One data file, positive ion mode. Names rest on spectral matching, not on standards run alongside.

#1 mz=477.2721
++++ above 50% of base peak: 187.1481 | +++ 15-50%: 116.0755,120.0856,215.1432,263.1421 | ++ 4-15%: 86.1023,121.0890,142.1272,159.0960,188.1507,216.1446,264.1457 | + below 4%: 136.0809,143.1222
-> Likely formula C24H36N4O6 ([M+H]+, ion C24H37N4O6+). Class: Polypeptides. Elutes at 3.7 min.
Annotated peaks: 187.1481: C14H19+; 215.1432: C15H19O+; 263.1421: C14H19N2O3+
Structure candidates for C24H36N4O6 [M+H]+, most likely first: CCC(C)C(NC(=O)C(N)C(C)O)C(=O)NC(Cc1ccccc1)C(=O)N1CCCC1C(=O)O (in silico) (0.13); CC(C)CC(NC(=O)C(N)C(C)O)C(=O)NC(Cc1ccccc1)C(=O)N1CCCC1C(=O)O (in silico) (0.08); other (0.79)

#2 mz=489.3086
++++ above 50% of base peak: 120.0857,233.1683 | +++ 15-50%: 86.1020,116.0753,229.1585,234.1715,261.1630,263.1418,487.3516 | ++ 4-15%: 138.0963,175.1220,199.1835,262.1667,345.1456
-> Likely formula C26H40N4O5 ([M+H]+, ion C26H41N4O5+). Class: Polypeptides. Elutes at 4.1 min.
Annotated peaks: 199.1835: C11H23N2O+; 233.1683: C14H21N2O+; 345.1456: C18H21N2O5+ (loss of C8H20N2)

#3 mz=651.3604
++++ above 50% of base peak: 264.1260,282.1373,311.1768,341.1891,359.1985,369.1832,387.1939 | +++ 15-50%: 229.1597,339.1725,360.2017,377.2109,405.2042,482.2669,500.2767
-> Likely formula C32H50N4O10 ([M+H]+, ion C32H51N4O10+). Class: Carboxylic acids and derivatives. Elutes at 4.0 min.
Annotated peaks: 229.1597: C16H21O+; 264.1260: C14H18NO4+; 282.1373: C14H20NO5+; 377.2109: C20H29N2O5+; 500.2767: C27H38N3O6+ (loss of C5H13NO4)
Structure candidates for C32H50N4O10 [M+H]+, most likely first: CC(C)CC(NC(=O)C(Cc1ccccc1)NCC(=O)C(O)C(O)C(O)CO)C(=O)NC(CC(C)C)C(=O)N1CCCC1C(=O)O (in silico) (0.18); other (0.82)

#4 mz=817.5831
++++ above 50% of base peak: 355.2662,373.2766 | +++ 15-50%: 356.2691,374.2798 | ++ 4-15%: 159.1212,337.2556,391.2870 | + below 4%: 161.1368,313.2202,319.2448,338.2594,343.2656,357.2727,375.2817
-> Best ion formula, uncertain: C48H81O10+. Elutes at 5.0 min.
Annotated peaks: 337.2556: C24H33O+; 355.2662: C24H35O2+; 373.2766: C24H37O3+; 391.2870: C24H39O4+
Structure candidates for C24H40O5 [2M+H]+, most likely first: cholic acid, CC(CCC(=O)O)C1CCC2C3C(O)CC4CC(O)CCC4(C)C3CC(O)C12C (0.30); other (0.70)

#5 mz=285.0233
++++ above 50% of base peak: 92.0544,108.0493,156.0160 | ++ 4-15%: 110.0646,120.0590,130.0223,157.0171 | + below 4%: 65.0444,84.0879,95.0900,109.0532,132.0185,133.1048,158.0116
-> [M+H]+ of Sulfachloropyridazine (C10H9ClN4O2S); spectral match. Nc1ccc(S(=O)(=O)Nc2ccc(Cl)nn2)cc1 Ambiguous: Sulfaclozine (Nc1ccc(S(=O)(=O)Nc2cncc(Cl)n2)cc1) fits too. Class: Benzenoids / Benzene and substituted derivatives. Elutes at 3.4 min.

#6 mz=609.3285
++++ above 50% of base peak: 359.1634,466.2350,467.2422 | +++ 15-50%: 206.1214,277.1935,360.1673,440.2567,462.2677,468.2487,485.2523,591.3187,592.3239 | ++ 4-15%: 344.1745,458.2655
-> Likely formula C33H44N4O7 ([M+H]+, ion C33H45N4O7+). Class: Tetrapyrroles and derivatives. Elutes at 4.2 min.
Annotated peaks: 277.1935: C16H25N2O2+; 467.2422: C28H35O6+ (loss of C5H10N4O); 468.2487: C26H34N3O5+ (loss of C7H11NO2); 485.2523: C28H37O7+ (loss of C5H8N4); 591.3187: C33H43N4O6+ (loss of H2O)

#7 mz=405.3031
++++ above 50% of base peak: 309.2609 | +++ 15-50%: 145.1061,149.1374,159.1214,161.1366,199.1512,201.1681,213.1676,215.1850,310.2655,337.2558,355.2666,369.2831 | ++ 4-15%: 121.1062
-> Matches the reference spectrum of methyl (3alpha)-3-hydroxy-12-oxocholan-24-oate. Formula C25H40O4, ion [M+H]+, structure C1(=O)CC2C(CCC3CC(O)CCC32C)C2CCC(C(C)CCC(=O)OC)C12C. (Steroids and steroid derivatives). Elutes at 6.7 min.
Annotated peaks: 199.1512: C15H19+; 213.1676: C16H21+ (loss of C9H20O4); 309.2609: C23H33+ (loss of C2H8O4); 337.2558: C24H33O+ (loss of CH8O3); 355.2666: C24H35O2+ (loss of CH6O2); 369.2831: C25H37O2+ (loss of 2 H2O)

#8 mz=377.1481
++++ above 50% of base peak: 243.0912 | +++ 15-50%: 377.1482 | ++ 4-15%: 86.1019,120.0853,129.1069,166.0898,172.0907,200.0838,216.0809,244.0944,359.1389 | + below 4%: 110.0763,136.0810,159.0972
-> C17H20N4O6, [M+H]+: Riboflavin or an isomer (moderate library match). Cc1cc2nc3c(=O)[nH]c(=O)nc-3n(CC(O)C(O)C(O)CO)c2cc1C. Compound class: Organoheterocyclic compounds / Pteridines and derivatives. Elutes at 3.2 min.
Annotated peaks: 200.0838: C11H10N3O+ (loss of C6H11NO5); 243.0912: C12H11N4O2+ (loss of C5H10O4); 359.1389: C17H19N4O5+ (loss of H2O); 377.1482: precursor

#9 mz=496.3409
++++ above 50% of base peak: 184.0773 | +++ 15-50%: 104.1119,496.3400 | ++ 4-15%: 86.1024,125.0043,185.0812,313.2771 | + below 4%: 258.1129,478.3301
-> The ion is C24H51NO7P+. Class: Glycerophospholipids. Elutes at 6.6 min.
Annotated peaks: 184.0773: C12H10NO+; 313.2771: C19H37O3+ (loss of C5H14NO4P); 496.3400: precursor

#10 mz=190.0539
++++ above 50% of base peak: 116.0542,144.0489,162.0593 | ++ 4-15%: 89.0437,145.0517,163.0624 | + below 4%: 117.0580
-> Likely formula C7H11NO3S ([M+H]+, ion C7H12NO3S+). Class: Carboxylic acids and derivatives. Elutes at 3.6 min.
Annotated peaks: 89.0437: C4H9S+ (loss of C3H3NO3); 116.0542: C5H10NS+ (loss of C2H2O3); 144.0489: C6H10NOS+ (loss of CH2O2); 162.0593: C6H12NO2S+ (loss of CO)
Structure candidates for C7H11NO3S [M+H]+, most likely first: CC(NC1CCSC1=O)C(=O)O (0.10); CC1(C)SCC(C(=O)O)N1C=O (0.10); 3-[formyl(methyl)amino]thiolane-3-carboxylic acid, CN(C=O)C1(C(=O)O)CCSC1 (0.05); 3-formyl-5,5-dimethyl-1,3-thiazolidine-4-carboxylic acid, CC1(C)SCN(C=O)C1C(=O)O (0.04); 6,6-dimethyl-5-oxothiomorpholine-3-carboxylic acid, CC1(C)SCC(C(=O)O)NC1=O (0.04); other (0.67)

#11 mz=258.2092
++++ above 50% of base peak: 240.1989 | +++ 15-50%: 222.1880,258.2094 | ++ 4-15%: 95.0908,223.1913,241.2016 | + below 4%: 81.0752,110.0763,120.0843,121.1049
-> Likely formula C14H27NO3 ([M+H]+, ion C14H28NO3+). Elutes at 3.3 min.
Annotated peaks: 222.1880: C14H24NO+ (loss of 2 H2O); 240.1989: C14H26NO2+ (loss of H2O); 258.2094: precursor
Structure candidates for C14H27NO3 [M+H]+, most likely first: CC1NC(CCCCCCCC(=O)O)CCC1O (0.13); other (0.87)

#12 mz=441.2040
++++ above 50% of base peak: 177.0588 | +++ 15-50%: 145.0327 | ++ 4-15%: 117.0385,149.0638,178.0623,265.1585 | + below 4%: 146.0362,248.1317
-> Diferuloyl putrescine, C24H28N2O6, [M+H]+, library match (level 2). SMILES COc1cc(C=CC(=O)NCCCCNC(=O)C=Cc2ccc(O)c(OC)c2)ccc1O. Class: Phenols. Elutes at 4.3 min.
Annotated peaks: 248.1317: C14H18NO3+ from *CCCCNC(=O)C=Cc1ccc(O)c(OC)c1

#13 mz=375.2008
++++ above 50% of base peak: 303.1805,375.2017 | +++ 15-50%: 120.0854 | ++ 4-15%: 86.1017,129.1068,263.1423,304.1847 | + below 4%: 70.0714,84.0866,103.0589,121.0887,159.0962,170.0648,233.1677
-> Likely formula C16H32O8 ([M+Na]+, ion C16H32NaO8+). Class: Carboxylic acids and derivatives. Elutes at 3.9 min.
Structure candidates for C16H32O8 [M+Na]+, most likely first: CCCOCCOCCOCCOCCOCCOCCC(=O)O (0.10); CC(C)OCCOCCOCCOCCOCCOCCC(=O)O (0.08); other (0.82)

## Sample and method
Source: Mus musculus
MS platform: impact
Study design: Fecal metabolomics of mice infected with Trypanosoma cruzi (Chagas disease model) compared with uninfected mice. Feces were collected repeatedly from before infection up to 90 days post-infection.
Infection phase: post
Material: feces
Method: LC-MS C18 positive ESI, maXis Impact
Extract: 50% methanol
Health: Chagas disease (infected)
Treatment: Trypanosoma cruzi infection (CL+Luc)
Time: day 28 post-infection
Latitude and longitude as deposited: 32.84 N, 117.26 W
Tags: Chagas, fecal, Trypanosoma cruzi
